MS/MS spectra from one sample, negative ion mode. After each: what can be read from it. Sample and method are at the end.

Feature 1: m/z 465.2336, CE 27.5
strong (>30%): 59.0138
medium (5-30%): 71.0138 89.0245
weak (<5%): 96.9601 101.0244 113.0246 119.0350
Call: Ion formula C21H37O11-; adduct and structure open. Confidence 0.99.
Peaks: 119.0350 = C4H7O4-; 113.0246 = C5H5O3-; 101.0244 = C4H5O3-; 89.0245 = C3H5O3-; 71.0138 = C3H3O2-; 59.0138 = C2H3O2-

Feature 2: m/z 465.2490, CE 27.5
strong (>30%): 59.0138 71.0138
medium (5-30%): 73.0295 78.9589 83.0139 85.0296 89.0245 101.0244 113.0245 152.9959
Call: Ion C25H37O8-, likely [M-H]- of C25H38O8; structure open. Confidence 0.97.
Peaks: 113.0245 = C5H5O3-; 101.0244 = C4H5O3-; 89.0245 = C3H5O3-; 85.0296 = C4H5O2-; 83.0139 = C4H3O2-; 73.0295 = C3H5O2-; 71.0138 = C3H3O2-; 59.0138 = C2H3O2-

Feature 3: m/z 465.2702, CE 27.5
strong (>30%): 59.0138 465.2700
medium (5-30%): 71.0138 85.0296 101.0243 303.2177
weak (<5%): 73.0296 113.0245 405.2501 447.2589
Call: Level 3: related to the [M+CH3COO]- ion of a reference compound, CC(O)C=CC1C(C)C(OC2OC(CO)C(O)C(O)C2O)C(O)CC1(C)C, with +CH4 (+16.0313 Da). So [M+CH3COO]- of C20H38O8. The formula is firmer than the structure.
Peaks: 465.2700 = C22H41O10- (precursor); 405.2501 = C20H37O8- (C2H4O2 lost); 303.2177 = C16H31O5-; 113.0245 = C5H5O3-; 101.0243 = C4H5O3-; 85.0296 = C4H5O2-; 73.0296 = C3H5O2-; 71.0138 = C3H3O2-; 59.0138 = C2H3O2-

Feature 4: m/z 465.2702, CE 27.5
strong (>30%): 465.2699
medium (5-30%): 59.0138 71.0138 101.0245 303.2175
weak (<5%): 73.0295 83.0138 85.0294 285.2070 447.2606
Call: Ion C22H41O10-, likely [M-H]- of C22H42O10; structure open. Confidence 0.96.
Peaks: 465.2699 = C22H41O10- (precursor); 447.2606 = C22H39O9- (H2O lost); 303.2175 = C16H31O5-; 285.2070 = C16H29O4-; 101.0245 = C4H5O3-; 85.0294 = C4H5O2-; 83.0138 = C4H3O2-; 73.0295 = C3H5O2-; 71.0138 = C3H3O2-; 59.0138 = C2H3O2-

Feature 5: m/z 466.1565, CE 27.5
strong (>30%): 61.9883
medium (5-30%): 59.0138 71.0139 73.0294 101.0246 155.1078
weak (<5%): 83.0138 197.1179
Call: Precursor ion composition C18H28NO13-; no structure assigned.
Peaks: 197.1179 = C11H17O3-; 155.1078 = C9H15O2-; 101.0246 = C4H5O3-; 83.0138 = C4H3O2-; 73.0294 = C3H5O2-; 71.0139 = C3H3O2-; 59.0138 = C2H3O2-

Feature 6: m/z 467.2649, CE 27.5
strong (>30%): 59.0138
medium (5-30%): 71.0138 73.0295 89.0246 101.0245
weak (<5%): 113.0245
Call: Level 4: C25H40O8 | [M-H]-.
Peaks: 113.0245 = C5H5O3-; 101.0245 = C4H5O3-; 89.0246 = C3H5O3-; 73.0295 = C3H5O2-; 71.0138 = C3H3O2-; 59.0138 = C2H3O2-

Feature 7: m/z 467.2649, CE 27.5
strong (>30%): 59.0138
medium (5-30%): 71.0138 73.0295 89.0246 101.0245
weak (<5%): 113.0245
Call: C25H39O8- fits the precursor and fragments; [M-H]- of C25H40O8. Structure not assigned.
Peaks: 113.0245 = C5H5O3-; 101.0245 = C4H5O3-; 89.0246 = C3H5O3-; 73.0295 = C3H5O2-; 71.0138 = C3H3O2-; 59.0138 = C2H3O2-

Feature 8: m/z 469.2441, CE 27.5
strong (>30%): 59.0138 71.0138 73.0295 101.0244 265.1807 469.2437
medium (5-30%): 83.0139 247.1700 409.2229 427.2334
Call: Ion formula C24H37O9-; adduct and structure open. Confidence 0.99.
Peaks: 469.2437 = C24H37O9- (precursor); 427.2334 = C22H35O8- (C2H2O lost); 265.1807 = C16H25O3-; 247.1700 = C16H23O2-; 101.0244 = C4H5O3-; 83.0139 = C4H3O2-; 73.0295 = C3H5O2-; 71.0138 = C3H3O2-; 59.0138 = C2H3O2-

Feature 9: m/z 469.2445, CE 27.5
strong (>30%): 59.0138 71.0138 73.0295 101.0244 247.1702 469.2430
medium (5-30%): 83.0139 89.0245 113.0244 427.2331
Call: Ion C24H37O9-, likely [M-H]- of C24H38O9; structure open. Confidence 0.99.
Peaks: 469.2430 = C24H37O9- (precursor); 247.1702 = C16H23O2-; 113.0244 = C5H5O3-; 101.0244 = C4H5O3-; 89.0245 = C3H5O3-; 83.0139 = C4H3O2-; 73.0295 = C3H5O2-; 71.0138 = C3H3O2-; 59.0138 = C2H3O2-

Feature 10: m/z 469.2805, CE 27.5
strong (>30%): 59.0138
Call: Best ion formula, uncertain: C25H41O8-. Confidence 0.58.
Peaks: 59.0138 = C2H3O2-

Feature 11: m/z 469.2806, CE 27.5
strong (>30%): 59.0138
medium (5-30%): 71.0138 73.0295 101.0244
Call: Best ion formula, uncertain: C25H41O8-. Confidence 0.58.
Peaks: 101.0244 = C4H5O3-; 73.0295 = C3H5O2-; 71.0138 = C3H3O2-; 59.0138 = C2H3O2-

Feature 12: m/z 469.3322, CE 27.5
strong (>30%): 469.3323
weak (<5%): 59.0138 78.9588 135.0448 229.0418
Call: Ion formula C30H45O4-; adduct and structure open. Confidence 0.99.
Peaks: 469.3323 = C30H45O4- (precursor); 135.0448 = C8H7O2-; 59.0138 = C2H3O2-

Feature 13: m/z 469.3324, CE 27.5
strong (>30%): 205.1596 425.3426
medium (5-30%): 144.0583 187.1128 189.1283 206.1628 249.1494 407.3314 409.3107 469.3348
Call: Ion formula C30H45O4-; adduct and structure open. Confidence 0.99.
Peaks: 469.3348 = C30H45O4- (precursor); 425.3426 = C29H45O2- (CO2 lost); 249.1494 = C15H21O3-; 205.1596 = C14H21O-; 189.1283 = C13H17O-; 187.1128 = C13H15O-

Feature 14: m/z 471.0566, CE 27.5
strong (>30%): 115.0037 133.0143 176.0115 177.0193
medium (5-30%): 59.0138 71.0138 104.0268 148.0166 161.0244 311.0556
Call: Ion C22H15O12-, likely [M-H]- of C22H16O12; structure open. Confidence 1.00.
Peaks: 177.0193 = C9H5O4-; 161.0244 = C9H5O3-; 133.0143 = C4H5O5-; 115.0037 = C4H3O4-; 104.0268 = C7H4O-•; 71.0138 = C3H3O2-; 59.0138 = C2H3O2-

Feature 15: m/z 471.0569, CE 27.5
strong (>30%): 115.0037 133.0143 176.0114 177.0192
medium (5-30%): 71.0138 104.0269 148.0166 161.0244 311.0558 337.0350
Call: Ion C22H15O12-, likely [M-H]- of C22H16O12; structure open. Confidence 1.00.
Peaks: 177.0192 = C9H5O4-; 161.0244 = C9H5O3-; 133.0143 = C4H5O5-; 115.0037 = C4H3O4-; 104.0269 = C7H4O-•; 71.0138 = C3H3O2-

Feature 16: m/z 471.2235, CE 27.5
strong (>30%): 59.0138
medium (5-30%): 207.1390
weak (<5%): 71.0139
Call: Formula C23H36O10 ([M-H]-), rings plus double bonds: 6. No structure assigned.
Peaks: 207.1390 = C13H19O2-; 71.0139 = C3H3O2-; 59.0138 = C2H3O2-

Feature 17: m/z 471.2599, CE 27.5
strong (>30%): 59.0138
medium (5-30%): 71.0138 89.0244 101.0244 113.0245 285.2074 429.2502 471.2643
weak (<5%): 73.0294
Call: Ion C24H39O9-, likely [M-H]- of C24H40O9; structure open. Confidence 0.87.
Peaks: 471.2643 = C24H39O9- (precursor); 429.2502 = C22H37O8- (C2H2O lost); 285.2074 = C16H29O4-; 113.0245 = C5H5O3-; 101.0244 = C4H5O3-; 89.0244 = C3H5O3-; 73.0294 = C3H5O2-; 71.0138 = C3H3O2-; 59.0138 = C2H3O2-

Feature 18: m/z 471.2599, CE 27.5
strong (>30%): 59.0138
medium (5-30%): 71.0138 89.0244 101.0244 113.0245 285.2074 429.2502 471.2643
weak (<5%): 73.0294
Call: Ion C24H39O9-, likely [M-H]- of C24H40O9; structure open. Confidence 0.87.
Peaks: 471.2643 = C24H39O9- (precursor); 429.2502 = C22H37O8- (C2H2O lost); 285.2074 = C16H29O4-; 113.0245 = C5H5O3-; 101.0244 = C4H5O3-; 89.0244 = C3H5O3-; 73.0294 = C3H5O2-; 71.0138 = C3H3O2-; 59.0138 = C2H3O2-

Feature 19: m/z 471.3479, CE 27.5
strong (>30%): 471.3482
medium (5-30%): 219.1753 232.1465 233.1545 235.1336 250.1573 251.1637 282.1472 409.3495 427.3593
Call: Ion formula C30H47O4-; adduct and structure open. Confidence 1.00.
Peaks: 471.3482 = C30H47O4- (precursor); 427.3593 = C29H47O2- (CO2 lost); 409.3495 = C29H45O- (CH2O3 lost); 250.1573 = C15H22O3-•; 235.1336 = C14H19O3-; 233.1545 = C15H21O2-; 232.1465 = C15H20O2-•; 219.1753 = C15H23O-

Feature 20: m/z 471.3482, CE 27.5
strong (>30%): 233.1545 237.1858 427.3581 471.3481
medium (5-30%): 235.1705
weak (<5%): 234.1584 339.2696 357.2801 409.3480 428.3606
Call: Ion formula C30H47O4-; adduct and structure open. Class: Prenol lipids. Confidence 1.00.
Peaks: 471.3481 = C30H47O4- (precursor); 427.3581 = C29H47O2- (CO2 lost); 409.3480 = C29H45O- (CH2O3 lost); 357.2801 = C24H37O2-; 339.2696 = C24H35O-; 237.1858 = C15H25O2-; 235.1705 = C15H23O2-; 233.1545 = C15H21O2-

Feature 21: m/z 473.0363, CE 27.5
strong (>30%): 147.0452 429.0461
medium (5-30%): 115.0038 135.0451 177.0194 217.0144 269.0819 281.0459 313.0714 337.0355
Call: Best ion formula, uncertain: C21H13O13-. Confidence 0.57.
Peaks: 429.0461 = C20H13O11- (CO2 lost); 281.0459 = C16H9O5-; 177.0194 = C9H5O4-; 147.0452 = C9H7O2-; 115.0038 = C4H3O4-

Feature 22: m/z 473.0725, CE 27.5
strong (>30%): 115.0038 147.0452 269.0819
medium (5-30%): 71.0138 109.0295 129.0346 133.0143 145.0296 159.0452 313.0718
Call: Ion C22H17O12-, likely [M-H]- of C22H18O12; structure open. Confidence 1.00.
Peaks: 313.0718 = C17H13O6-; 269.0819 = C16H13O4-; 159.0452 = C10H7O2-; 147.0452 = C9H7O2-; 145.0296 = C9H5O2-; 133.0143 = C4H5O5-; 129.0346 = C9H5O-; 115.0038 = C4H3O4-; 109.0295 = C6H5O2-; 71.0138 = C3H3O2-
Possible structures for C22H18O12 [M-H]- (probability): O=C(O)CC(OC(=O)C1=Cc2cc(O)c(O)cc2C(c2ccc(O)c(O)c2)C1C(=O)O)C(=O)O: 0.09; O=C(O)CC(OC(=O)C=Cc1ccc(O)c2c1C(C(=O)O)C(c1ccc(O)c(O)c1)O2)C(=O)O (in silico): 0.04; other: 0.87

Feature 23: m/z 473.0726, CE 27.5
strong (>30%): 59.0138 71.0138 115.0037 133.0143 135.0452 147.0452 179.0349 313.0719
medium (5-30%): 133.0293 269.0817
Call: Ion C22H17O12-, likely [M-H]- of C22H18O12; structure open. Confidence 0.98.
Peaks: 313.0719 = C17H13O6-; 269.0817 = C16H13O4-; 179.0349 = C9H7O4-; 147.0452 = C9H7O2-; 135.0452 = C8H7O2-; 133.0293 = C8H5O2-; 133.0143 = C4H5O5-; 115.0037 = C4H3O4-; 71.0138 = C3H3O2-; 59.0138 = C2H3O2-
Possible structures for C22H18O12 [M-H]- (probability): O=C(O)CC(OC(=O)C1=Cc2cc(O)c(O)cc2C(c2ccc(O)c(O)c2)C1C(=O)O)C(=O)O: 0.09; O=C(O)CC(OC(=O)C=Cc1ccc(O)c2c1C(C(=O)O)C(c1ccc(O)c(O)c1)O2)C(=O)O (in silico): 0.04; other: 0.87

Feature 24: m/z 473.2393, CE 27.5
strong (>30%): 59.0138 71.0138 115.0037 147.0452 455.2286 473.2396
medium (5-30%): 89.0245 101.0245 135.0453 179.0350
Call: Ion C23H37O10-, likely [M-H]- of C23H38O10; structure open. Confidence 0.97.
Peaks: 473.2396 = C23H37O10- (precursor); 455.2286 = C23H35O9- (H2O lost); 179.0350 = C9H7O4-; 147.0452 = C9H7O2-; 135.0453 = C8H7O2-; 115.0037 = C4H3O4-; 101.0245 = C4H5O3-; 89.0245 = C3H5O3-; 71.0138 = C3H3O2-; 59.0138 = C2H3O2-

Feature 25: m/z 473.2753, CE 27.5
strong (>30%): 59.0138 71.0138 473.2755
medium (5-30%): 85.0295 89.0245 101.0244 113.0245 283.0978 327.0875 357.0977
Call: Ion C24H41O9-, likely [M-H]- of C24H42O9; structure open. Class: Fatty Acyls. Confidence 0.94.
Peaks: 473.2755 = C24H41O9- (precursor); 113.0245 = C5H5O3-; 101.0244 = C4H5O3-; 89.0245 = C3H5O3-; 85.0295 = C4H5O2-; 71.0138 = C3H3O2-; 59.0138 = C2H3O2-

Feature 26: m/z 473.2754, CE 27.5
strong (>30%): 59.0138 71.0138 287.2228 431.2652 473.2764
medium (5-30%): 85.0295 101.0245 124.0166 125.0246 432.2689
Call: Ion C24H41O9-, likely [M-H]- of C24H42O9; structure open. Confidence 0.94.
Peaks: 473.2764 = C24H41O9- (precursor); 431.2652 = C22H39O8- (C2H2O lost); 287.2228 = C16H31O4-; 125.0246 = C6H5O3-; 124.0166 = C6H4O3-•; 101.0245 = C4H5O3-; 85.0295 = C4H5O2-; 71.0138 = C3H3O2-; 59.0138 = C2H3O2-

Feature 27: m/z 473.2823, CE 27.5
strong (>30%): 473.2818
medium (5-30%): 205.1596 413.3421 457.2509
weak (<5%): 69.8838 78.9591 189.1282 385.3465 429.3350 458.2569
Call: Ion C28H42O4P-, likely [M-H]- of C28H43O4P; structure open. Confidence 0.96.
Peaks: 473.2818 = C28H42O4P- (precursor); 205.1596 = C14H21O-; 189.1282 = C13H17O-; 78.9591 = O3P-
Possible structures for C28H43O4P [M-H]- (probability): bis(2,4-ditert-butylphenyl) hydrogen phosphate, CC(C)(C)c1ccc(OP(=O)(O)Oc2ccc(C(C)(C)C)cc2C(C)(C)C)c(C(C)(C)C)c1: 0.44; bis(3,5-ditert-butyl-4-hydroxyphenyl)phosphinic acid, CC(C)(C)c1cc(P(=O)(O)c2cc(C(C)(C)C)c(O)c(C(C)(C)C)c2)cc(C(C)(C)C)c1O: 0.11; bis(3,5-ditert-butylphenyl) hydrogen phosphate, CC(C)(C)c1cc(OP(=O)(O)Oc2cc(C(C)(C)C)cc(C(C)(C)C)c2)cc(C(C)(C)C)c1: 0.04; other: 0.41

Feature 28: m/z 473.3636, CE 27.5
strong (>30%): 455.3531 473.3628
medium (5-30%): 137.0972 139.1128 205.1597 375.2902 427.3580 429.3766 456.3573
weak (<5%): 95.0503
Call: Ion formula C30H49O4-; adduct and structure open. Confidence 1.00.
Peaks: 473.3628 = C30H49O4- (precursor); 455.3531 = C30H47O3- (H2O lost); 427.3580 = C29H47O2- (CH2O2 lost); 375.2902 = C24H39O3- (C6H10O lost); 205.1597 = C14H21O-; 139.1128 = C9H15O-; 137.0972 = C9H13O-; 95.0503 = C6H7O-

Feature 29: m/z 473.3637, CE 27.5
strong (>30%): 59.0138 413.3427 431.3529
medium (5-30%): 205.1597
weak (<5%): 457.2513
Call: Ion formula C30H49O4-; adduct and structure open. Confidence 0.96.
Peaks: 431.3529 = C28H47O3- (C2H2O lost); 413.3427 = C28H45O2- (C2H4O2 lost); 205.1597 = C14H21O-; 59.0138 = C2H3O2-

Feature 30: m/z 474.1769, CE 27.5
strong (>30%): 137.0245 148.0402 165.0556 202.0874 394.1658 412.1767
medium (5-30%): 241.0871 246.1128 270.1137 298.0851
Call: Best ion formula, uncertain: C24H28NO9-. Confidence 0.87.
Peaks: 412.1767 = C23H26NO6- (CH2O3 lost); 394.1658 = C23H24NO5- (CH4O4 lost); 298.0851 = C17H14O5-•; 270.1137 = C16H16NO3-; 241.0871 = C15H13O3-; 202.0874 = C12H12NO2-; 165.0556 = C9H9O3-; 148.0402 = C8H6NO2-; 137.0245 = C7H5O3-

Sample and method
Study organism: Adiantum capillus-veneris
Instrument: Q Exactive
Title: Reference metabolome of Adiantum capillus-veneris, several tissues, redundant spectra removed
